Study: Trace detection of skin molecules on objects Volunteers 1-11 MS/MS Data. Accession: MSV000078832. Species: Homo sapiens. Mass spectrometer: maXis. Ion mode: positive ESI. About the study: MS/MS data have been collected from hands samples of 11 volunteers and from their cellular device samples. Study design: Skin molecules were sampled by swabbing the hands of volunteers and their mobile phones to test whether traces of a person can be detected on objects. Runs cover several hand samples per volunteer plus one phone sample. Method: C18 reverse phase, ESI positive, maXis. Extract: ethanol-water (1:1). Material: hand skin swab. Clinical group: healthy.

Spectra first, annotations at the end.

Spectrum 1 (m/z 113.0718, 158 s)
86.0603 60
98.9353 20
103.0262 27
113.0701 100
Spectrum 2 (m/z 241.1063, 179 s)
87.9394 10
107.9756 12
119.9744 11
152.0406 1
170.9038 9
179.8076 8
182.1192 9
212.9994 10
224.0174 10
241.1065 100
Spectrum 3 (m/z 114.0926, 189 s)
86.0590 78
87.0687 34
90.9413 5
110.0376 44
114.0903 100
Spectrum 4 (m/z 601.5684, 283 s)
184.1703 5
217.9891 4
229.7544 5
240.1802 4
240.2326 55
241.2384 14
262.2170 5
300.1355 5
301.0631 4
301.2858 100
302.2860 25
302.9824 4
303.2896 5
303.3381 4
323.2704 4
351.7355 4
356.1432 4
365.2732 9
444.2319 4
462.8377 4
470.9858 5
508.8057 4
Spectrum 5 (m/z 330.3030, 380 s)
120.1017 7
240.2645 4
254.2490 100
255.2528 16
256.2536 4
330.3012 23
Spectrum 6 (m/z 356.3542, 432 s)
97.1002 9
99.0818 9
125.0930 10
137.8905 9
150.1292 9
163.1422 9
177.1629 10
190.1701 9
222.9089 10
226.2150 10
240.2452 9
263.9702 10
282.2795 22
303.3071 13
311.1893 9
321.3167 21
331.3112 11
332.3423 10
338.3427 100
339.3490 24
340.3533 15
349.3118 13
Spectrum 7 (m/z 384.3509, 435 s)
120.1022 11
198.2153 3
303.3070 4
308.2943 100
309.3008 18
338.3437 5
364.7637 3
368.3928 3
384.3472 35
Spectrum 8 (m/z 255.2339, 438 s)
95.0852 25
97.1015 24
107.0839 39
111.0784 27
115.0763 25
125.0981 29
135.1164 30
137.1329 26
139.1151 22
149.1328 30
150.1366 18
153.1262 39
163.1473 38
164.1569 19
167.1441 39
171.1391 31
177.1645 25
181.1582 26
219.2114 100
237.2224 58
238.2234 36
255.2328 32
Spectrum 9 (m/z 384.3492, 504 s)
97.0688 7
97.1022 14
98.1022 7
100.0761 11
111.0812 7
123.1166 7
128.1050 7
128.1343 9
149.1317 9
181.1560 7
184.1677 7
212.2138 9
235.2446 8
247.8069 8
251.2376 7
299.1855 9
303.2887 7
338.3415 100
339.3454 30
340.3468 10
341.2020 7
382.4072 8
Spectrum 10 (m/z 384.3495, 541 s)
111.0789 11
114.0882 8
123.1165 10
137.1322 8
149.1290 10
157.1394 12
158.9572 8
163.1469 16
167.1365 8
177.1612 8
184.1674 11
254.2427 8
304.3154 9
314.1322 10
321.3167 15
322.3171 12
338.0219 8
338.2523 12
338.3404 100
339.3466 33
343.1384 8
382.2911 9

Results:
1 (113.0718): Likely formula C5H8N2O ([M+H]+, ion C5H9N2O+).
Peak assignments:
m/z 86.0603 C4H8NO+ loss of HCN
m/z 113.0701 C5H9N2O+ precursor
2 (241.1063): Not annotated.
3 (114.0926): Likely formula C6H11NO ([M+H]+, ion C6H12NO+).
Peak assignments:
m/z 86.0590 C4H8NO+ loss of C2H4
m/z 114.0903 C6H12NO+ precursor
Possible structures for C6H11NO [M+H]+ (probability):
1-Ethyl-2-pyrrolidinone, CCN1CCCC1=O (28%)
1-(azetidin-1-yl)propan-2-one, CC(=O)CN1CCC1 (3%)
none of these (69%)
4 (601.5684): Composition C34H73N4O4+; not identified further.
Peak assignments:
m/z 184.1703 C11H22NO+
m/z 240.2326 C15H30NO+
m/z 262.2170 C17H28NO+
m/z 301.2858 C17H37N2O2+
m/z 302.2860 C21H36N+
m/z 323.2704 C19H35N2O2+
5 (330.3030): Likely formula C19H39NO3 ([M+H]+, ion C19H40NO3+).
Peak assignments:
m/z 120.1017 C5H14NO2+
m/z 254.2490 C16H32NO+ loss of C3H8O2
m/z 330.3012 C19H40NO3+ precursor
6 (356.3542): Composition C22H46NO2+; not identified further.
Peak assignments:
m/z 97.1002 C7H13+
m/z 177.1629 C13H21+ loss of C9H25NO2
m/z 226.2150 C14H28NO+ loss of C8H18O
m/z 282.2795 C18H36NO+ loss of C4H10O
m/z 321.3167 C22H41O+ loss of H2O + NH3
m/z 338.3427 C22H44NO+ loss of H2O
7 (384.3509): Likely formula C23H45NO3 ([M+H]+, ion C23H46NO3+).
Peak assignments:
m/z 120.1022 C5H14NO2+
m/z 308.2943 C20H38NO+ loss of C3H8O2
m/z 338.3437 C22H44NO+ loss of CH2O2
m/z 384.3472 C23H46NO3+ precursor
Possible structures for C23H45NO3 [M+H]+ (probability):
CCCCCCCCC=CCCCCCCCC(=O)NCCOCCOC (in silico) (14%)
none of these (86%)
8 (255.2339): Composition C16H31O2+; not identified further.
Peak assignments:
m/z 95.0852 C7H11+ loss of C9H20O2
m/z 97.1015 C7H13+ loss of C9H18O2
m/z 115.0763 C6H11O2+ loss of C10H20
m/z 135.1164 C10H15+ loss of C6H16O2
m/z 137.1329 C10H17+ loss of C6H14O2
m/z 153.1262 C10H17O+ loss of C6H14O
m/z 167.1441 C11H19O+ loss of C5H12O
m/z 171.1391 C10H19O2+ loss of C6H12
m/z 177.1645 C13H21+ loss of C3H10O2
m/z 181.1582 C12H21O+ loss of C4H10O
m/z 219.2114 C16H27+ loss of 2 H2O
m/z 237.2224 C16H29O+ loss of H2O
m/z 255.2328 C16H31O2+ precursor
9 (384.3492): Composition C23H46NO3+; not identified further.
Peak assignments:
m/z 97.1022 C7H13+
m/z 100.0761 C5H10NO+
m/z 111.0812 C7H11O+
m/z 123.1166 C9H15+
m/z 149.1317 C11H17+
m/z 251.2376 C17H31O+ loss of C6H15NO2
m/z 303.2887 C18H39O3+ loss of C5H7N
m/z 338.3415 C22H44NO+ loss of CH2O2
Possible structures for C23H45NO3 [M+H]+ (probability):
5-(octadecylamino)-5-oxopentanoic acid, CCCCCCCCCCCCCCCCCCNC(=O)CCCC(=O)O (13%)
none of these (87%)
10 (384.3495): Composition C23H46NO3+; not identified further.
Peak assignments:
m/z 123.1165 C9H15+
m/z 137.1322 C10H17+
m/z 163.1469 C12H19+
m/z 321.3167 C22H41O+ loss of CH5NO2
m/z 338.3404 C22H44NO+ loss of CH2O2
